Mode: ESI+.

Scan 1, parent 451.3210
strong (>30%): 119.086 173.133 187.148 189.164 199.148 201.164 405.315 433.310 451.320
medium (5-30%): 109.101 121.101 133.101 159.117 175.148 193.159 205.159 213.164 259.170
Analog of Betulonic acid (C=C(C)C1CCC2(C(=O)O)CCC3(C)C(CCC4C5(C)CCC(=O)C(C)(C)C5CCC43C)C12); mass difference -4.0313, -H4. Formula C30H42O3, [M+H]+. The link is tentative. Retention time: 4.7 min.
Fragment ions: 109.101: C8H13+ | 119.086: C9H11+ | 121.101: C9H13+ | 133.101: C10H13+ | 159.117: C12H15+ | 173.133: C13H17+ | 175.148: C13H19+ | 187.148: C14H19+ | 189.164: C14H21+ | 199.148: C15H19+ | 201.164: C15H21+ | 213.164: C16H21+ | 259.170: C17H23O2+ (loss of C13H20O) | 405.315: C29H41O+ (loss of CH2O2) | 433.310: C30H41O2+ (loss of H2O) | 451.320: C30H43O3+ precursor

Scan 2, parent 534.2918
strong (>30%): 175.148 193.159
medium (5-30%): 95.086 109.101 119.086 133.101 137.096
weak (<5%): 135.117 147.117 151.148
Ion C25H44NO11+, likely [M+NH4]+ of C25H40O11; structure open. (p = 0.99). Retention time: 4.8 min.
Fragment ions: 95.086: C7H11+ | 109.101: C8H13+ | 119.086: C9H11+ | 133.101: C10H13+ | 135.117: C10H15+ | 137.096: C9H13O+ | 175.148: C13H19+ | 193.159: C13H21O+

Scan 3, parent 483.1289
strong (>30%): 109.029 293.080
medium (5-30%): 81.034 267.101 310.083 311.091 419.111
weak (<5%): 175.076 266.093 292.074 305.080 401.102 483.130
Ion formula probably C25H23O10+. (p = 0.73). Retention time: 4.9 min.
Fragment ions: 81.034: C5H5O+ | 109.029: C6H5O2+ | 267.101: C17H15O3+ | 293.080: C18H13O4+ (loss of C7H10O6) | 310.083: C18H14O5+• | 311.091: C18H15O5+ (loss of C7H8O5) | 401.102: C24H17O6+ (loss of CH6O4) | 419.111: C24H19O7+ (loss of CH2O2 + H2O) | 483.130: C25H23O10+ precursor

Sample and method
Species: Symphytum officinale
Instrument: Orbitrap Fusion
This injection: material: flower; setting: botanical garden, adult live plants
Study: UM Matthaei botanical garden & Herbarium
Tags: Plant peptides
